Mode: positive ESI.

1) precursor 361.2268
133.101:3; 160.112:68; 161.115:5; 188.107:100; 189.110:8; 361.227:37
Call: C24H29N2O+; most likely C24H28N2O as [M+H]+. No structure assigned. Estimated probability 0.96. Observed at 19.4 min.
Fragment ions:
  160.112: C11H14N+
  188.107: C12H14NO+ (loss of C12H15N)
  361.227: C24H29N2O+ (precursor)
Chance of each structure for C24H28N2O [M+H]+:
  CN1C(=CC2C(=O)C(C)(C)c3ccccc3N2C)C(C)(C)c2ccccc21 0.26
  CN1C2=CC3(OC2C(C)(C)c2ccccc21)N(C)c1ccccc1C3(C)C 0.11
  CN(C)c1ccc(C=C2CCCC(=Cc3ccc(N(C)C)cc3)C2=O)cc1 0.05
  none of these 0.58

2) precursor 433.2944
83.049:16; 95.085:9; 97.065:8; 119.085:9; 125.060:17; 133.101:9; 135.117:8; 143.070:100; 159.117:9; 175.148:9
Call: The ion is C26H41O5+. Estimated probability 1.00. Observed at 19.7 min.
Fragment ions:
  83.049: C5H7O+
  95.085: C7H11+
  97.065: C6H9O+
  119.085: C9H11+
  125.060: C7H9O2+
  133.101: C10H13+
  135.117: C10H15+
  143.070: C7H11O3+
  159.117: C12H15+
  175.148: C13H19+

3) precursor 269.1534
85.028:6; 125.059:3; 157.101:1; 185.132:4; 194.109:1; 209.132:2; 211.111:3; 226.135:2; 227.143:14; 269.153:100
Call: The ion is C18H21O2+. Estimated probability 0.99. Observed at 18.9 min.
Fragment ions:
  85.028: C4H5O2+ (loss of C14H16)
  125.059: C7H9O2+ (loss of C11H12)
  157.101: C12H13+ (loss of C6H8O2)
  185.132: C14H17+ (loss of C4H4O2)
  209.132: C16H17+ (loss of C2H4O2)
  211.111: C15H15O+ (loss of C3H6O)
  226.135: C16H18O+•
  227.143: C16H19O+ (loss of C2H2O)
  269.153: C18H21O2+ (precursor)

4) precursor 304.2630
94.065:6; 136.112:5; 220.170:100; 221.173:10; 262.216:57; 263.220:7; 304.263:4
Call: C20H34NO+; most likely C20H33NO as [M+H]+. No structure assigned. Likely class: Benzene and substituted derivatives. Estimated probability 0.99. Observed at 19.4 min.
Fragment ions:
  94.065: C6H8N+
  136.112: C9H14N+ (loss of C11H20O)
  220.170: C14H22NO+ (loss of C6H12)
  262.216: C17H28NO+ (loss of C3H6)
  304.263: C20H34NO+ (precursor)
Chance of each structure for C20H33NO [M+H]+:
  CCCCCCCC(=O)Nc1c(C(C)C)cccc1C(C)C (in silico) 0.16
  none of these 0.84

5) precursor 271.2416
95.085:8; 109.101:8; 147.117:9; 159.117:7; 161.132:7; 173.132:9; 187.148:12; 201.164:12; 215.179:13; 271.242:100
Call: The ion is C20H31+. Estimated probability 1.00. Observed at 19.8 min.
Fragment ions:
  95.085: C7H11+ (loss of C13H20)
  109.101: C8H13+ (loss of C12H18)
  147.117: C11H15+ (loss of C9H16)
  159.117: C12H15+ (loss of C8H16)
  161.132: C12H17+ (loss of C8H14)
  173.132: C13H17+ (loss of C7H14)
  187.148: C14H19+ (loss of C6H12)
  201.164: C15H21+ (loss of C5H10)
  215.179: C16H23+ (loss of C4H8)
  271.242: C20H31+ (precursor)

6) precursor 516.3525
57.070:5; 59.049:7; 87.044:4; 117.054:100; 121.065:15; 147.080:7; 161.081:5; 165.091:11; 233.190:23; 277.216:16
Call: C27H50NO8+; most likely C27H46O8 as [M+NH4]+. No structure assigned. Likely class: Benzene and substituted derivatives. Estimated probability 0.98. Observed at 19.7 min.
Fragment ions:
  57.070: C4H9+
  59.049: C3H7O+
  87.044: C4H7O2+
  117.054: C5H9O3+
  121.065: C8H9O+
  147.080: C10H11O+
  161.081: C7H13O4+
  165.091: C10H13O2+
  233.190: C16H25O+
  277.216: C18H29O2+
Chance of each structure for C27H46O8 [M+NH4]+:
  COC(=O)COCCOCCOCCOCCOCCOc1ccc(C(C)(C)CC(C)(C)C)cc1 (in silico) 0.23
  none of these 0.77

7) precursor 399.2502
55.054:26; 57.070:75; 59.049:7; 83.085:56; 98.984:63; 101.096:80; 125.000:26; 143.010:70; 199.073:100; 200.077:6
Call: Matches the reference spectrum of Tri(butoxyethyl)phosphate. Formula C18H39O7P, ion [M+H]+, structure CCCCOCCOP(=O)(OCCOCCCC)OCCOCCCC. Belongs to Organic acids and derivatives / Organic phosphoric acids and derivatives. Observed at 18.9 min.
Fragment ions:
  55.054: C4H7+
  57.070: C4H9+
  59.049: C3H7O+
  83.085: C6H11+
  98.984: H4O4P+
  101.096: C6H13O+
  125.000: C2H6O4P+
  143.010: C2H8O5P+
  199.073: C6H16O5P+

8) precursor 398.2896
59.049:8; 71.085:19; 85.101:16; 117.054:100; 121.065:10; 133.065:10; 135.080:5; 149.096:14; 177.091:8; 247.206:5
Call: The ion is C22H40NO5+. Estimated probability 1.00. Observed at 20.5 min.
Fragment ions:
  59.049: C3H7O+
  71.085: C5H11+
  85.101: C6H13+
  117.054: C5H9O3+
  121.065: C8H9O+
  133.065: C9H9O+
  135.080: C9H11O+
  149.096: C10H13O+
  177.091: C11H13O2+
  247.206: C17H27O+ (loss of C5H13NO4)

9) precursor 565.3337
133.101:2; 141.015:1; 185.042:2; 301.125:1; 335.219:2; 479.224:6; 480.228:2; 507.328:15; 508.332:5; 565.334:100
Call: C29H50NaO9+; most likely C29H50O9 as [M+Na]+. No structure assigned. Likely class: Benzene and substituted derivatives. Estimated probability 0.98. Observed at 19.4 min.
Fragment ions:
  133.101: C10H13+
  141.015: C4H6NaO4+
  185.042: C6H10NaO5+
  301.125: C12H22NaO7+
  335.219: C18H32NaO4+
  479.224: C23H36NaO9+ (loss of C6H14)
  507.328: C27H48NaO7+ (loss of C2H2O2)
  565.334: C29H50NaO9+ (precursor)
Chance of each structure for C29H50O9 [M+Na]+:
  CCCCCCC(C)(C)c1ccc(OCCOCCOCCOCCOCCOCCOCC(=O)O)cc1 (in silico) 0.09
  CCC(C)CCC(CC)c1ccc(OCCOCCOCCOCCOCCOCCOCC(=O)O)cc1 0.05
  none of these 0.86

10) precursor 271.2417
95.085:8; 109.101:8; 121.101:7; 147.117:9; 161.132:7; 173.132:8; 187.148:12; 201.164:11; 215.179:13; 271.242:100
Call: The ion is C20H31+. Estimated probability 1.00. Observed at 19.8 min.
Fragment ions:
  95.085: C7H11+ (loss of C13H20)
  109.101: C8H13+ (loss of C12H18)
  121.101: C9H13+ (loss of C11H18)
  147.117: C11H15+ (loss of C9H16)
  161.132: C12H17+ (loss of C8H14)
  173.132: C13H17+ (loss of C7H14)
  187.148: C14H19+ (loss of C6H12)
  201.164: C15H21+ (loss of C5H10)
  215.179: C16H23+ (loss of C4H8)
  271.242: C20H31+ (precursor)

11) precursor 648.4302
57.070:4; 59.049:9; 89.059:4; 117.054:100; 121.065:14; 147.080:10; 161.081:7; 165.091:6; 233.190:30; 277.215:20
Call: C33H62NO11+; most likely C33H58O11 as [M+NH4]+. No structure assigned. Likely class: Benzene and substituted derivatives. Estimated probability 1.00. Observed at 19.5 min.
Fragment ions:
  57.070: C4H9+
  59.049: C3H7O+
  89.059: C4H9O2+
  117.054: C5H9O3+
  121.065: C8H9O+
  147.080: C10H11O+
  161.081: C7H13O4+
  165.091: C10H13O2+
  233.190: C16H25O+
  277.215: C18H29O2+
Chance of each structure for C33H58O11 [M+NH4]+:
  COC(=O)COCCOCCOCCOCCOCCOCCOCCOCCOc1ccc(C(C)(C)CC(C)(C)C)cc1 (in silico) 0.19
  CCCCCCCCc1ccc(OCCOCCOCCOCCOCCOCCOCCOCCOCC(=O)OC)cc1 0.04
  none of these 0.77

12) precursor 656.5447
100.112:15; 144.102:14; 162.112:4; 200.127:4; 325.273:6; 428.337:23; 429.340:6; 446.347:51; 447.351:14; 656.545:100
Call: C38H74NO7+; most likely C38H73NO7 as [M+H]+. No structure assigned. Likely class: Glycerolipids. Estimated probability 0.98. Observed at 20.6 min.
Fragment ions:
  100.112: C6H14N+
  144.102: C7H14NO2+
  162.112: C7H16NO3+
  200.127: C10H18NO3+
  325.273: C20H37O3+
  428.337: C24H46NO5+
  446.347: C24H48NO6+
  656.545: C38H74NO7+ (precursor)
Chance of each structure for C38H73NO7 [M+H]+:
  CCCCCCCCCCCCCC(=O)OCC(COCC(C[N+](C)(C)C)C(=O)[O-])OC(=O)CCCCCCCCCCCCC 0.16
  none of these 0.84

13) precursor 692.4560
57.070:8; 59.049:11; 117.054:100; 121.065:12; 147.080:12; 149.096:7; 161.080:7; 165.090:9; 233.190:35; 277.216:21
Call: C35H66NO12+; most likely C35H62O12 as [M+NH4]+. No structure assigned. Likely class: Benzene and substituted derivatives. Estimated probability 0.99. Observed at 19.5 min.
Fragment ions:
  57.070: C4H9+
  59.049: C3H7O+
  117.054: C5H9O3+
  121.065: C8H9O+
  147.080: C10H11O+
  149.096: C10H13O+
  161.080: C7H13O4+
  165.090: C10H13O2+
  233.190: C16H25O+
  277.216: C18H29O2+
Chance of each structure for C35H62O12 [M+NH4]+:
  COC(=O)COCCOCCOCCOCCOCCOCCOCCOCCOCCOc1ccc(C(C)(C)CC(C)(C)C)cc1 (in silico) 0.20
  CCCCCCCCc1ccc(OCCOCCOCCOCCOCCOCCOCCOCCOCCOCC(=O)OC)cc1 0.06
  none of these 0.74

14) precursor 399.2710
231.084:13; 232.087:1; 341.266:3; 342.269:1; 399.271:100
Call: C20H40NaO6+; most likely C20H40O6 as [M+Na]+. No structure assigned. Likely class: Carboxylic acids and derivatives. Estimated probability 0.92. Observed at 19.2 min.
Fragment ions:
  231.084: C8H16NaO6+ (loss of C12H24)
  341.266: C18H38NaO4+ (loss of C2H2O2)
  399.271: C20H40NaO6+ (precursor)
Chance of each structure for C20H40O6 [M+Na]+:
  2-[2-[2-(2-dodecoxyethoxy)ethoxy]ethoxy]acetic acid, CCCCCCCCCCCCOCCOCCOCCOCC(=O)O 0.12
  none of these 0.88

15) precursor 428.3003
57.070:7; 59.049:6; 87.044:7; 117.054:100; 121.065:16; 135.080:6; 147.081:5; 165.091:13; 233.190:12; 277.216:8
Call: C23H42NO6+; most likely C23H38O6 as [M+NH4]+. No structure assigned. Likely class: Benzene and substituted derivatives. Estimated probability 0.97. Observed at 19.9 min.
Fragment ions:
  57.070: C4H9+
  59.049: C3H7O+
  87.044: C4H7O2+
  117.054: C5H9O3+
  121.065: C8H9O+
  135.080: C9H11O+
  147.081: C10H11O+
  165.091: C10H13O2+
  233.190: C16H25O+ (loss of C7H17NO5)
  277.216: C18H29O2+ (loss of C5H13NO4)
Chance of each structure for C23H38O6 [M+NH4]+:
  COC(=O)COCCOCCOCCOc1ccc(C(C)(C)CC(C)(C)C)cc1 (in silico) 0.20
  CCCCCCCCc1ccc(OCCOCCOCCOCC(=O)OC)cc1 0.04
  none of these 0.76

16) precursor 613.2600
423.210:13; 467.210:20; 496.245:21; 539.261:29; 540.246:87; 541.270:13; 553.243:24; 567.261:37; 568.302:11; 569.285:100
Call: Unknown. Observed at 18.8 min.

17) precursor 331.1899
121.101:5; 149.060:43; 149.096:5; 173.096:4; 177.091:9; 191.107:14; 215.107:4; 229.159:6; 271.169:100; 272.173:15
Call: The ion is C20H27O4+. Estimated probability 1.00. Observed at 18.7 min.
Fragment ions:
  121.101: C9H13+
  149.060: C9H9O2+ (loss of C11H18O2)
  149.096: C10H13O+ (loss of C10H14O3)
  173.096: C12H13O+ (loss of C8H14O3)
  177.091: C11H13O2+ (loss of C9H14O2)
  191.107: C12H15O2+ (loss of C8H12O2)
  215.107: C14H15O2+ (loss of C6H12O2)
  229.159: C16H21O+ (loss of C4H6O3)
  271.169: C18H23O2+ (loss of C2H4O2)

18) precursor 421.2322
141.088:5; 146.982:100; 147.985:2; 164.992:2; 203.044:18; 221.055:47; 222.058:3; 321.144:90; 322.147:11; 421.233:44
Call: C18H39NaO7P+; most likely C18H39O7P as [M+Na]+. No structure assigned. Likely class: Organic phosphoric acids and derivatives. Estimated probability 1.00. Observed at 18.9 min.
Fragment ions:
  141.088: C6H14NaO2+
  146.982: C2H5NaO4P+
  203.044: C6H13NaO4P+
  221.055: C6H15NaO5P+
  321.144: C12H27NaO6P+ (loss of C6H12O)
  421.233: C18H39NaO7P+ (precursor)
Chance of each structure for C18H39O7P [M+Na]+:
  Tri(butoxyethyl)phosphate, CCCCOCCOP(=O)(OCCOCCCC)OCCOCCCC 0.17
  none of these 0.83

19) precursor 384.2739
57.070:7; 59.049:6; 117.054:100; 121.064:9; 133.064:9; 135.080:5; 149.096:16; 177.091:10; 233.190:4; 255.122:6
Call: The ion is C21H38NO5+. Likely class: Benzene and substituted derivatives. Estimated probability 1.00. Observed at 19.9 min.
Fragment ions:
  57.070: C4H9+
  59.049: C3H7O+
  117.054: C5H9O3+
  121.064: C8H9O+
  133.064: C9H9O+
  135.080: C9H11O+
  149.096: C10H13O+
  177.091: C11H13O2+
  255.122: C13H19O5+ (loss of C8H19N)

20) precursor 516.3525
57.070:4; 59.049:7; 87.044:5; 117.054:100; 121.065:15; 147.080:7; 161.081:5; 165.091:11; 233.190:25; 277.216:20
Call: C27H50NO8+; most likely C27H46O8 as [M+NH4]+. No structure assigned. Likely class: Benzene and substituted derivatives. Estimated probability 0.99. Observed at 19.7 min.
Fragment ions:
  57.070: C4H9+
  59.049: C3H7O+
  87.044: C4H7O2+
  117.054: C5H9O3+
  121.065: C8H9O+
  147.080: C10H11O+
  161.081: C7H13O4+
  165.091: C10H13O2+
  233.190: C16H25O+
  277.216: C18H29O2+
Chance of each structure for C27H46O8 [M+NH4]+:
  COC(=O)COCCOCCOCCOCCOCCOc1ccc(C(C)(C)CC(C)(C)C)cc1 (in silico) 0.23
  none of these 0.77

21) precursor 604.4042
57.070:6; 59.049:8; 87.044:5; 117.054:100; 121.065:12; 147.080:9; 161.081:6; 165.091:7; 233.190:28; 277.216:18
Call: C31H58NO10+; most likely C31H54O10 as [M+NH4]+. No structure assigned. Likely class: Benzene and substituted derivatives. Estimated probability 1.00. Observed at 19.6 min.
Fragment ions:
  57.070: C4H9+
  59.049: C3H7O+
  87.044: C4H7O2+
  117.054: C5H9O3+
  121.065: C8H9O+
  147.080: C10H11O+
  161.081: C7H13O4+
  165.091: C10H13O2+
  233.190: C16H25O+
  277.216: C18H29O2+
Chance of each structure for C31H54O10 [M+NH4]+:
  COC(=O)COCCOCCOCCOCCOCCOCCOCCOc1ccc(C(C)(C)CC(C)(C)C)cc1 (in silico) 0.17
  CCCCCCCCc1ccc(OCCOCCOCCOCCOCCOCCOCCOCC(=O)OC)cc1 0.10
  none of these 0.73

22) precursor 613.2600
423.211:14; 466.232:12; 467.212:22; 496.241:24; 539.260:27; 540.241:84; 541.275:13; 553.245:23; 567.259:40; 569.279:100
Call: No confident match or formula. Observed at 18.8 min.

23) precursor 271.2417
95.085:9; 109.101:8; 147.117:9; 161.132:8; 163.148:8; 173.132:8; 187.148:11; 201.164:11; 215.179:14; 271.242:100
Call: The ion is C20H31+. Estimated probability 1.00. Observed at 20.1 min.
Fragment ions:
  95.085: C7H11+ (loss of C13H20)
  109.101: C8H13+ (loss of C12H18)
  147.117: C11H15+ (loss of C9H16)
  161.132: C12H17+ (loss of C8H14)
  163.148: C12H19+ (loss of C8H12)
  173.132: C13H17+ (loss of C7H14)
  187.148: C14H19+ (loss of C6H12)
  201.164: C15H21+ (loss of C5H10)
  215.179: C16H23+ (loss of C4H8)
  271.242: C20H31+ (precursor)

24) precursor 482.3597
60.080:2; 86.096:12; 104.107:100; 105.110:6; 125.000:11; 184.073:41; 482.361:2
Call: [M+H]+ of LPC O-16:0, C24H52NO6P; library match, given at the level the spectrum supports. Observed at 18.5 min.
Fragment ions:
  60.080: C3H10N+
  86.096: C5H12N+
  104.107: C5H14NO+
  125.000: C2H6O4P+
  184.073: C5H15NO4P+
  482.361: C24H53NO6P+ (precursor)

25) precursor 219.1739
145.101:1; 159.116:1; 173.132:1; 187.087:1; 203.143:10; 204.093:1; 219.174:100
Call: The ion is C15H23O+. Estimated probability 0.99. Observed at 19.2 min.
Fragment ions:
  145.101: C11H13+ (loss of C4H10O)
  159.116: C12H15+ (loss of C3H8O)
  173.132: C13H17+ (loss of C2H6O)
  203.143: C14H19O+ (loss of CH4)
  219.174: C15H23O+ (precursor)
Chance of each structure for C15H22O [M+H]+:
  2,2,3,4,5,6,7-heptamethyl-4H-1-benzofuran, CC1=C2OC(C)(C)C(C)=C2C(C)C(C)=C1C 0.20
  C=C1CC(O)(C(=C)C)CCC2=C(C)CCC12 0.11
  CC=CC1CC=C2C(CCC(C)C2C=O)C1 0.10
  none of these 0.59

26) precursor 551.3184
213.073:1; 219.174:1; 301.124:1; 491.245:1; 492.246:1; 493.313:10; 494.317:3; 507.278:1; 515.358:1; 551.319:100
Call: C28H48NaO9+; most likely C28H48O9 as [M+Na]+. No structure assigned. Another ion of the same compound would help confirm this. Estimated probability 0.93. Observed at 18.8 min.
Fragment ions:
  213.073: C8H14NaO5+
  219.174: C15H23O+
  493.313: C26H46NaO7+ (loss of C2H2O2)
  551.319: C28H48NaO9+ (precursor)

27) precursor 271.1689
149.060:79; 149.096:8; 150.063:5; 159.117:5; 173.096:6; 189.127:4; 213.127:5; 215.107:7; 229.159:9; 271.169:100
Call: The ion is C18H23O2+. Estimated probability 0.98. Observed at 19.6 min.
Fragment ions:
  149.060: C9H9O2+ (loss of C9H14)
  149.096: C10H13O+ (loss of C8H10O)
  159.117: C12H15+ (loss of C6H8O2)
  173.096: C12H13O+ (loss of C6H10O)
  189.127: C13H17O+ (loss of C5H6O)
  213.127: C15H17O+ (loss of C3H6O)
  215.107: C14H15O2+ (loss of C4H8)
  229.159: C16H21O+ (loss of C2H2O)
  271.169: C18H23O2+ (precursor)

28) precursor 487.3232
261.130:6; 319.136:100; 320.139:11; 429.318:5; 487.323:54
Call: C24H48NaO8+; most likely C24H48O8 as [M+Na]+. No structure assigned. Estimated probability 0.99. Observed at 19.2 min.
Fragment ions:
  261.130: C10H22NaO6+
  319.136: C12H24NaO8+ (loss of C12H24)
  429.318: C22H46NaO6+ (loss of C2H2O2)
  487.323: C24H48NaO8+ (precursor)
Chance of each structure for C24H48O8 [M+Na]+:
  3,6,9,12,15,18-Hexaoxatriacontanoic acid, CCCCCCCCCCCCOCCOCCOCCOCCOCCOCC(=O)O 0.12
  CCCCCCCCCCCCOC(=O)COCCOCCOCCOCCOCCO (in silico) 0.05
  none of these 0.83

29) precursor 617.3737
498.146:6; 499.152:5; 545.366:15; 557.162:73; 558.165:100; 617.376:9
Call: Not annotated. Observed at 18.4 min.

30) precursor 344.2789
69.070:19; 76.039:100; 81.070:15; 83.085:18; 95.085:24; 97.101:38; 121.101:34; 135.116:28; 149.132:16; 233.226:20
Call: The ion is C19H38NO4+. Estimated probability 1.00. Observed at 19.4 min.
Fragment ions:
  69.070: C5H9+
  76.039: C2H6NO2+
  81.070: C6H9+
  83.085: C6H11+
  95.085: C7H11+
  97.101: C7H13+
  121.101: C9H13+
  135.116: C10H15+
  149.132: C11H17+ (loss of C8H21NO4)
  233.226: C17H29+ (loss of C2H9NO4)

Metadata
Source given for the study: environmental samples
Acquired on: Q Exactive
Preparation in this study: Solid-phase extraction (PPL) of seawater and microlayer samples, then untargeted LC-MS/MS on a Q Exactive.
Material: dissolved organic matter
Setting: seaspray mesocosm
Extract: solid-phase extraction (PPL)
Study: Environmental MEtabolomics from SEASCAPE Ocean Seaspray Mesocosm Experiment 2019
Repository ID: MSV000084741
